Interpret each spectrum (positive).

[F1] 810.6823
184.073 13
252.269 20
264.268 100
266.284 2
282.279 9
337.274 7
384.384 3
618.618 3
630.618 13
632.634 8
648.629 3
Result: hexosylceramide; HexCer 18:1;O2/24:1; C48H91NO8; [M+H]+. Double-bond positions are not determined. RT 24.2 min.
Peaks: 252.269 C17H34N+ | 264.268 C18H34N+ | 282.279 C18H36NO+ | 337.274 C21H37O3+ | 630.618 C42H80NO2+ | 632.634 C42H82NO2+

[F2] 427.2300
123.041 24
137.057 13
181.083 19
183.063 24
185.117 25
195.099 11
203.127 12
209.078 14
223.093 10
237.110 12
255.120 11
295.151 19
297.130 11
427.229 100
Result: Likely formula C20H36O8 ([M+Na]+, ion C20H36NaO8+). (p = 0.91). RT 5.0 min.
Peaks: 123.041 C5H8NaO2+ | 137.057 C6H10NaO2+ | 181.083 C8H14NaO3+ | 183.063 C7H12NaO4+ | 185.117 C10H17O3+ | 195.099 C9H16NaO3+ | 203.127 C10H19O4+ | 209.078 C9H14NaO4+ | 223.093 C10H16NaO4+ | 237.110 C11H18NaO4+ | 255.120 C11H20NaO5+ | 295.151 C14H24NaO5+ | 297.130 C13H22NaO6+ | 427.229 C20H36NaO8+ (precursor)

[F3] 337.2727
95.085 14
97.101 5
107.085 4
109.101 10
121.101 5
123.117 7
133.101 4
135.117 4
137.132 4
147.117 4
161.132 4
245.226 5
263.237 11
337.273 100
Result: Composition C21H37O3+; not identified further. (p = 1.00). RT 22.5 min.
Peaks: 95.085 C7H11+ | 97.101 C7H13+ | 107.085 C8H11+ | 109.101 C8H13+ | 121.101 C9H13+ | 123.117 C9H15+ | 133.101 C10H13+ | 135.117 C10H15+ | 137.132 C10H17+ | 147.117 C11H15+ | 161.132 C12H17+ | 245.226 C18H29+ (C3H8O3 lost) | 263.237 C18H31O+ (C3H6O2 lost) | 337.273 C21H37O3+ (precursor)

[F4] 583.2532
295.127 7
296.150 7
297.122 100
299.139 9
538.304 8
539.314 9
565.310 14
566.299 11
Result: Composition C33H35N4O6+; not identified further. (p = 0.92). RT 2.3 min.
Peaks: 296.150 C15H22NO5+ | 297.122 C17H17N2O3+ | 299.139 C17H19N2O3+

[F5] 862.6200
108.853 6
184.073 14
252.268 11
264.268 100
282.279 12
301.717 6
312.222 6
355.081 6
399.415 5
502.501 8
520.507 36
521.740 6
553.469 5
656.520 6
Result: Likely formula C46H87NO13 ([M+H]+, ion C46H88NO13+). Likely class: Sphingolipids. (p = 0.97). RT 18.4 min.
Peaks: 184.073 C9H12O4+• | 252.268 C17H34N+ | 264.268 C18H34N+ | 282.279 C18H36NO+ | 520.507 C34H66NO2+

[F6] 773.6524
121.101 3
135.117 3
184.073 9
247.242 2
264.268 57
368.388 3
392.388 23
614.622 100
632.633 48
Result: Composition C44H90N2O6P+; not identified further. Likely class: Organic phosphoric acids and derivatives. (p = 1.00). RT 24.4 min.
Peaks: 184.073 C5H15NO4P+ | 264.268 C18H34N+ | 392.388 C26H50NO+ | 614.622 C42H80NO+ | 632.633 C42H82NO2+

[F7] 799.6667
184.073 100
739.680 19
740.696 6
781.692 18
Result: SM 41:2;O2, C46H91N2O6P, [M+H]+; sphingomyelin by its class-specific fragments. RT 23.1 min.
Peaks: 184.073 C5H15NO4P+

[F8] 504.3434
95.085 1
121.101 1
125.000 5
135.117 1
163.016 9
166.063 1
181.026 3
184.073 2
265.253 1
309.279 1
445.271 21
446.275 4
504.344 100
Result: Lipid LPC O-18:3 (C26H50NO6P, [M+H]+); chains and positions are not fixed. (p = 0.91). RT 7.8 min.
Peaks: 125.000 C2H6O4P+ | 163.016 C5H8O4P+ | 181.026 C5H10O5P+ | 184.073 C5H15NO4P+ | 265.253 C18H33O+ | 309.279 C20H37O2+ | 445.271 C23H42O6P+ (C3H9N lost) | 504.344 C26H51NO6P+ (precursor)

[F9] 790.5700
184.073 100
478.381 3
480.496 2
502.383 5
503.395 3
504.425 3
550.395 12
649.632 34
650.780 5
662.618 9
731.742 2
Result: ether phosphatidylcholine; PC O-38:7; C46H80NO7P; [M+H]+. Only the total of carbons and double bonds is known. RT 19.3 min.
Peaks: 184.073 C5H15NO4P+

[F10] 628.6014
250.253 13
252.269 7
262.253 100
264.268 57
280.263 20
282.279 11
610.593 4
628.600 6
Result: Composition C42H78NO2+; not identified further. (p = 0.99). RT 23.7 min.
Peaks: 250.253 C17H32N+ | 252.269 C17H34N+ | 262.253 C18H32N+ | 264.268 C18H34N+ | 280.263 C18H34NO+ | 282.279 C18H36NO+ | 628.600 C42H78NO2+ (precursor)

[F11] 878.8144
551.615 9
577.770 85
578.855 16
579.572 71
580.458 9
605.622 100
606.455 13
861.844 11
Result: Ion formula probably C55H108NO6+. RT 28.8 min.
Peaks: 579.572 C38H75O3+ | 605.622 C41H81O2+

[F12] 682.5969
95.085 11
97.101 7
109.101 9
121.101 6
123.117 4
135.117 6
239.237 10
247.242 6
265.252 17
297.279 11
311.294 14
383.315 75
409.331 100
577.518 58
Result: Likely formula C41H76O6 ([M+NH4]+, ion C41H80NO6+). (p = 1.00). RT 24.8 min.
Peaks: 95.085 C7H11+ | 97.101 C7H13+ | 109.101 C8H13+ | 121.101 C9H13+ | 123.117 C9H15+ | 135.117 C10H15+ | 239.237 C16H31O+ | 247.242 C18H31+ | 265.252 C18H33O+ | 297.279 C19H37O2+ | 311.294 C20H39O2+ | 383.315 C23H43O4+ | 409.331 C25H45O4+ | 577.518 C37H69O4+

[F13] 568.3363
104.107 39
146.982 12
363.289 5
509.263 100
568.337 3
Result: Likely formula C28H52NO7P ([M+Na]+, ion C28H52NNaO7P+). Likely class: Glycerophospholipids. (p = 0.93). RT 7.3 min.
Peaks: 104.107 C5H14NO+ | 146.982 C2H5NaO4P+ | 363.289 C23H39O3+ | 509.263 C25H43NaO7P+ (C3H9N lost) | 568.337 C28H52NNaO7P+ (precursor)

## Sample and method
Mass spectrometer: LTQ Velos ETD
Method: LC-MS/MS lipidomics, positive mode
Run type: pooled QC
Study: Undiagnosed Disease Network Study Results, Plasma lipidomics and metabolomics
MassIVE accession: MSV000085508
